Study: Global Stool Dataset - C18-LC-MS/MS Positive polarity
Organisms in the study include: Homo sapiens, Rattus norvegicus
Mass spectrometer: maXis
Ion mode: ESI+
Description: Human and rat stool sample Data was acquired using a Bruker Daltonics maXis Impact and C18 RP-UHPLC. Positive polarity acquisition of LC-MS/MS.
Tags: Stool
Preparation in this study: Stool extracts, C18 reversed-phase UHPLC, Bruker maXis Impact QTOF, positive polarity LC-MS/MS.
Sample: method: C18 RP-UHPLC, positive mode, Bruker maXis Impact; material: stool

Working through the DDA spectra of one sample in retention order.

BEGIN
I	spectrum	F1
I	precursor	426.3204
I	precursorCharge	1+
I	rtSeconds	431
355.262 [100%][C24H35O2+] 356.264 [38%] 159.115 [14%] 411.218 [12%] 245.151 [11%] 145.100 [9%][C11H13+]
213.163 [9%][C16H21+] 393.212 [8%] 337.250 [7%][C24H33O+] 147.117 [7%][C11H15+] 373.271 [7%][C24H37O3+] 161.134 [6%]
133.099 [6%] 227.140 [6%] 247.168 [6%] 185.131 [6%][C14H17+] 209.130 [6%] 227.181 [5%]
259.169 [5%] 357.267 [5%] 119.086 [5%] 109.099 [4%] 143.084 [4%][C11H11+] 241.194 [4%]
261.185 [4%] 254.203 [4%] 273.182 [4%] 157.102 [4%]
END
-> cholic acid, CC(CCC(=O)O)C1CCC2C3C(O)CC4CC(O)CCC4(C)C3CC(O)C12C or a close isomer (C24H40O5, [M+NH4]+). Likely class: Steroids and steroid derivatives.
Chance of each structure for C24H40O5 [M+NH4]+: cholic acid, CC(CCC(=O)O)C1CCC2C3C(O)CC4CC(O)CCC4(C)C3CC(O)C12C: 0.42; CC(CCC(=O)O)C1C(O)CC2C3C(O)CC4CCCCC4(C)C3CC(O)C21C: 0.06; CC(CCC(=O)O)C1CC(O)C2C3CCC4CC(O)CCC4(C)C3C(O)CC12C: 0.06; avicholic acid, CC(CCC(=O)O)C1C(O)CC2C3C(O)CC4CC(O)CCC4(C)C3CCC21C: 0.05; CC(CCC(=O)O)C1CCC2C3C(O)CC4CC(O)CCC4(C)C3C(O)CC12C: 0.03; other: 0.38

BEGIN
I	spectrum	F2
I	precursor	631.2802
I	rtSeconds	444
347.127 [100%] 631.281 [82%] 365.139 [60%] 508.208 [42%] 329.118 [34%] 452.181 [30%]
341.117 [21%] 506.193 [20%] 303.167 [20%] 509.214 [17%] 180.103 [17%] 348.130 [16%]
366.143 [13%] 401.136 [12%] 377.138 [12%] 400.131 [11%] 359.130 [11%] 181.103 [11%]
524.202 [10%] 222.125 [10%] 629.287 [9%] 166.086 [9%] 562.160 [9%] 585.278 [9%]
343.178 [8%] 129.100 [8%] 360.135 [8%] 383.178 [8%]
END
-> Unknown.

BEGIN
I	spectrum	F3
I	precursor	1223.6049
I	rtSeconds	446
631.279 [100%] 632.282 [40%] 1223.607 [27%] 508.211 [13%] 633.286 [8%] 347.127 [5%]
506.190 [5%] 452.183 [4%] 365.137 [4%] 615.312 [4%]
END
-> Unassigned.

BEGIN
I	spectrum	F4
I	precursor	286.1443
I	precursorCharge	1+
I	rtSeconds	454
201.053 [100%][C12H9O3+] 135.043 [43%][C8H7O2+] 202.059 [28%] 115.053 [28%][C9H7+] 143.048 [23%][C10H7O+] 171.044 [21%][C11H7O2+]
116.054 [14%] 173.058 [13%] 208.044 [10%] 207.047 [9%] 134.036 [8%] 70.994 [8%]
155.001 [8%] 108.089 [7%] 105.005 [7%] 119.065 [7%] 194.989 [7%] 98.987 [7%]
185.095 [7%][C13H13O+] 225.130 [7%] 151.049 [7%] 82.938 [6%] 145.101 [6%][C11H13+] 151.095 [6%]
189.100 [6%] 203.064 [6%] 106.087 [6%] 150.086 [6%]
END
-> Ion formula C17H20NO3+; adduct and structure open.

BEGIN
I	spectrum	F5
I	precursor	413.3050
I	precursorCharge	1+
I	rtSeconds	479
119.085 [100%][C9H11+] 135.081 [21%][C9H11O+] 107.087 [15%] 191.179 [14%][C14H23+] 120.088 [12%] 331.218 [11%]
121.102 [10%][C9H13+] 295.207 [8%] 135.118 [7%] 413.308 [7%][C27H41O3+ (precursor)] 209.190 [6%][C14H25O+] 147.067 [6%]
297.133 [6%] 185.010 [6%] 117.071 [6%] 338.066 [5%] 353.226 [5%] 101.064 [5%]
143.090 [4%] 299.120 [4%] 321.209 [4%] 127.106 [4%] 142.999 [4%] 249.164 [4%]
184.099 [4%] 222.137 [4%] 149.137 [4%] 159.042 [4%]
END
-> Ion formula C27H41O3+; adduct and structure open.
Chance of each structure for C27H40O3 [M+H]+: Calcipotriol, C=C1C(=CC=C2CCCC3(C)C2CCC3C(C)C=CC(O)C2CC2)CC(O)CC1O: 0.25; CCCCC=CC=CCC=CC=CC#CCCCCCCC(=O)CCCOC(C)=O: 0.04; CC(=O)OCC12CCCC(C)(C)C1CCC1(C)C3CCc4cocc4C3(C)CCC12: 0.03; other: 0.68

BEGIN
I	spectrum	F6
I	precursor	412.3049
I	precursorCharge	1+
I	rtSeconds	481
119.085 [100%][C9H11+] 135.079 [23%][C9H11O+] 412.305 [19%][C23H42NO5+ (precursor)] 191.179 [14%][C14H23+] 107.085 [10%][C8H11+] 209.187 [7%]
121.101 [6%][C9H13+] 133.062 [5%] 115.053 [4%][C9H7+] 105.068 [4%]
END
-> Ion formula C23H42NO5+; adduct and structure open.

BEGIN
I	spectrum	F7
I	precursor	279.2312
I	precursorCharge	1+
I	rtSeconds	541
95.086 [100%][C7H11+] 109.101 [81%][C8H13+] 123.117 [33%][C9H15+] 119.085 [29%][C9H11+] 107.086 [23%][C8H11+] 135.115 [23%]
131.085 [22%][C10H11+] 205.155 [16%] 234.126 [15%] 132.088 [15%] 121.028 [14%] 133.099 [13%]
91.056 [12%] 159.115 [12%] 149.024 [12%] 145.100 [12%][C11H13+] 147.114 [11%] 279.229 [11%][C18H31O2+ (precursor)]
151.148 [10%][C11H19+] 160.958 [10%] 205.103 [10%] 185.055 [10%] 201.164 [10%][C15H21+] 255.132 [9%]
185.095 [9%] 189.089 [9%] 106.071 [9%] 131.106 [9%][C7H15O2+]
END
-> Ion formula C18H31O2+; adduct and structure open.

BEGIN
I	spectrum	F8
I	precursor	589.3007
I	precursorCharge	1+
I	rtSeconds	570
299.138 [100%][C17H19N2O3+] 180.101 [47%][C10H14NO2+] 300.139 [30%] 303.173 [29%][C22H23O+] 301.156 [23%] 464.219 [19%][C31H30NO3+]
343.167 [13%][C24H23O2+] 465.220 [13%] 166.088 [9%] 302.154 [8%][C21H20NO+] 297.127 [7%][C22H17O+] 253.108 [7%]
168.177 [6%] 348.214 [6%] 406.196 [5%][C20H28N3O6+] 409.285 [5%][C26H37N2O2+] 225.065 [5%][C13H9N2O2+] 257.137 [5%][C13H21O5+]
354.117 [5%] 467.223 [5%] 537.229 [5%] 129.860 [5%] 386.184 [5%][C24H24N3O2+] 352.186 [5%][C17H26N3O5+]
400.430 [5%] 406.695 [5%] 425.336 [5%] 484.349 [5%]
END
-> Ion C33H41N4O6+, likely [M+H]+ of C33H40N4O6; structure open.

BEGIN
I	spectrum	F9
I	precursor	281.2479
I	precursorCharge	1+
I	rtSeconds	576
133.101 [100%][C10H13+] 147.116 [91%][C11H15+] 105.070 [89%][C8H9+] 109.101 [87%][C8H13+] 119.085 [81%][C9H11+] 107.085 [70%][C8H11+]
161.132 [68%] 95.086 [65%][C7H11+] 175.147 [64%] 121.102 [51%] 149.132 [47%][C11H17+] 245.226 [44%][C18H29+]
135.117 [38%][C10H15+] 93.070 [35%][C7H9+] 163.149 [34%] 189.163 [29%] 151.110 [27%][C10H15O+] 165.127 [27%][C11H17O+]
123.117 [24%][C9H15+] 151.149 [24%] 111.116 [21%][C8H15+] 123.080 [21%][C8H11O+] 111.078 [20%] 97.101 [20%][C7H13+]
91.054 [19%][C7H7+] 179.142 [19%][C12H19O+] 134.103 [18%] 137.096 [18%][C9H13O+]
END
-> Ion formula C18H33O2+; adduct and structure open.

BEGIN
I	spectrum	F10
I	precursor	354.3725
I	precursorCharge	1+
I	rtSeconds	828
354.371 [100%][C23H48NO+ (precursor)] 284.293 [56%][C18H38NO+] 285.297 [13%] 312.329 [4%] 128.113 [4%] 144.140 [4%]
80.079 [4%] 109.103 [3%] 125.102 [3%] 163.145 [3%] 105.068 [3%] 297.744 [3%]
111.100 [3%] 314.357 [3%] 147.120 [3%] 183.110 [3%] 246.198 [3%] 135.115 [3%]
158.151 [3%] 242.281 [3%] 121.104 [3%] 189.125 [3%] 181.203 [3%] 213.019 [3%]
169.106 [3%] 200.200 [3%][C12H26NO+] 124.993 [2%] 204.086 [2%]
END
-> Ion C23H48NO+, likely [M+H]+ of C23H47NO; structure open.
